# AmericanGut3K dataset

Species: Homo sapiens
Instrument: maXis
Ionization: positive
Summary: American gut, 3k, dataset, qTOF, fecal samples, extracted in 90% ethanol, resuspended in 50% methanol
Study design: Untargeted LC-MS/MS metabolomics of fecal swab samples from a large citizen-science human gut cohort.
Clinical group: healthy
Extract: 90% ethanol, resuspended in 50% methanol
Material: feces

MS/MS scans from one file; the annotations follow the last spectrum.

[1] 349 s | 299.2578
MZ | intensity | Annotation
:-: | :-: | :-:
253.2520 | 100 | C17H33O+ (CH2O2 lost)
235.2407 | 69 | C17H31+ (CH2O2 + H2O lost)
109.1001 | 56 | C8H13+ (C10H22O3 lost)
81.0693 | 48 | C6H9+
97.1020 | 38 | C7H13+
95.0867 | 31 | 
137.1342 | 28 | 
83.0869 | 26 | 
123.1148 | 18 | 
282.2847 | 17 | 
109.0832 | 16 | 
297.2433 | 15 | 
151.1470 | 15 | C11H19+ (C7H16O3 lost)
124.1173 | 14 | 
[2] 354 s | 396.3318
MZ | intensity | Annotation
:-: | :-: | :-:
379.3065 | 100 | C20H43O6+ (NH3 lost)
89.0605 | 33 | C4H9O2+
239.1470 | 30 | C10H23O6+ (C10H23N lost)
133.0861 | 28 | C6H13O3+
380.3120 | 21 | 
85.1012 | 16 | C6H13+
177.1116 | 13 | C8H17O4+
83.0858 | 8 | C6H11+
151.0915 | 8 | 
296.2975 | 8 | 
334.2129 | 5 | 
396.3332 | 5 | C20H46NO6+ (precursor)
185.1887 | 4 | C12H25O+
244.0970 | 4 | 
[3] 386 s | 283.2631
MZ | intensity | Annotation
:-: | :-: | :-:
265.2527 | 100 | C18H33O+ (H2O lost)
247.2424 | 81 | C18H31+ (2 H2O lost)
83.0851 | 31 | C6H11+
85.1013 | 30 | C6H13+ (C12H22O2 lost)
153.1275 | 29 | C10H17O+ (C8H18O lost)
135.1165 | 28 | C10H15+ (C8H20O2 lost)
139.1113 | 28 | C9H15O+ (C9H20O lost)
149.1334 | 26 | 
167.1438 | 26 | 
121.1006 | 25 | C9H13+ (C9H22O2 lost)
163.1477 | 23 | 
181.1610 | 23 | 
266.2555 | 23 | 
97.1010 | 21 | C7H13+ (C11H22O2 lost)
[4] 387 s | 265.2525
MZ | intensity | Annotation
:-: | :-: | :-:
265.2530 | 100 | C18H33O+ (precursor)
247.2418 | 41 | C18H31+ (H2O lost)
248.2450 | 16 | 
121.1010 | 11 | C9H13+ (C9H20O lost)
163.1486 | 11 | C12H19+ (C6H14O lost)
97.1019 | 11 | C7H13+ (C11H20O lost)
95.0849 | 8 | C7H11+ (C11H22O lost)
137.1320 | 8 | C10H17+ (C8H16O lost)
149.1320 | 7 | C11H17+ (C7H16O lost)
81.0701 | 7 | C6H9+ (C12H24O lost)
84.0905 | 7 | 
151.1493 | 7 | 
97.0645 | 6 | C6H9O+ (C12H24 lost)
165.1628 | 6 | C12H21+ (C6H12O lost)
[5] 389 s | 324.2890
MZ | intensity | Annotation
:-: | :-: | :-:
324.2894 | 100 | C20H38NO2+ (precursor)
283.2615 | 10 | C18H35O2+ (C2H3N lost)
265.2524 | 10 | C18H33O+ (C2H5NO lost)
307.2618 | 8 | C20H35O2+ (NH3 lost)
306.2792 | 8 | C20H36NO+ (H2O lost)
284.2654 | 6 | 
83.0853 | 5 | C6H11+
109.0991 | 4 | 
121.0991 | 4 | 
266.2601 | 3 | 
227.2039 | 3 | 
81.0695 | 3 | C6H9+
93.0704 | 3 | C7H9+
247.2414 | 3 | C18H31+ (C2H7NO2 lost)
[6] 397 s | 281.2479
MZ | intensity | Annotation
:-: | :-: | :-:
141.1266 | 100 | C9H17O+ (C9H16O lost)
123.1177 | 47 | 
263.2350 | 28 | C18H31O+ (H2O lost)
245.2277 | 27 | 
109.1013 | 26 | C8H13+ (C10H20O2 lost)
281.2507 | 25 | 
142.1343 | 25 | 
253.2549 | 22 | 
153.1290 | 20 | 
97.0971 | 15 | 
254.2610 | 14 | 
95.0871 | 13 | 
107.0860 | 13 | C8H11+ (C10H22O2 lost)
81.0690 | 13 | C6H9+
[7] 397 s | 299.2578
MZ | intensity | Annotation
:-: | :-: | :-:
299.2581 | 100 | C18H35O3+ (precursor)
141.1265 | 24 | C9H17O+ (C9H18O2 lost)
253.2523 | 22 | C17H33O+ (CH2O2 lost)
281.2451 | 16 | C18H33O2+ (H2O lost)
263.2382 | 14 | 
245.2257 | 13 | C18H29+ (3 H2O lost)
111.1163 | 10 | C8H15+ (C10H20O3 lost)
97.1010 | 9 | C7H13+
125.1322 | 7 | C9H17+ (C9H18O3 lost)
109.0996 | 6 | 
81.0693 | 6 | C6H9+
107.0846 | 5 | C8H11+ (C10H24O3 lost)
83.0858 | 5 | C6H11+
123.1157 | 5 | C9H15+ (C9H20O3 lost)
[8] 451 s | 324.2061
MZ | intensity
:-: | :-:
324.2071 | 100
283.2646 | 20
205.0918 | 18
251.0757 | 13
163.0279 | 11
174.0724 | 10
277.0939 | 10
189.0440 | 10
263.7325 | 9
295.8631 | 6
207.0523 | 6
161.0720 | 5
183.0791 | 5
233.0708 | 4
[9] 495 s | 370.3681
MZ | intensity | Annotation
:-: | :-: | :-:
352.3574 | 100 | C23H46NO+ (H2O lost)
350.2707 | 16 | 
335.3557 | 14 | 
368.2952 | 13 | 
368.7836 | 12 | 
281.0557 | 12 | 
359.2789 | 11 | 
368.3351 | 11 | 
221.1531 | 10 | 
353.3393 | 10 | C23H45O2+ (NH3 lost)
353.3748 | 9 | 
356.0898 | 9 | 
136.1159 | 9 | 
212.1382 | 9 | 

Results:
1 (299.2578): The ion is C18H35O3+. Possibly formed in the source. (p = 1.00)
2 (396.3318): Likely formula C20H42O6 ([M+NH4]+, ion C20H46NO6+). Likely class: Organooxygen compounds.
Chance of each structure for C20H42O6 [M+NH4]+: 2-[2-[2-[2-(2-decoxyethoxy)ethoxy]ethoxy]ethoxy]ethanol, CCCCCCCCCCOCCOCCOCCOCCOCCO: 35%; CC(C)CCCCCCCOCCOCCOCCOCCOCCO: 11%; CCCCCCC(C)CCOCCOCCOCCOCCOCCO: 5%; CCCCC(C)CCCCOCCOCCOCCOCCOCCO: 5%; CCCCCCCC(C)COCCOCCOCCOCCOCCO: 5%; none of these: 39%
3 (283.2631): The ion is C18H35O2+.
4 (265.2525): The ion is C18H33O+. (p = 1.00)
5 (324.2890): The ion is C20H38NO2+. (p = 1.00)
6 (281.2479): The ion is C18H33O2+. (p = 0.99)
7 (299.2578): The ion is C18H35O3+. (p = 1.00)
8 (324.2061): Unknown.
9 (370.3681): The ion is C23H48NO2+. (p = 0.98)
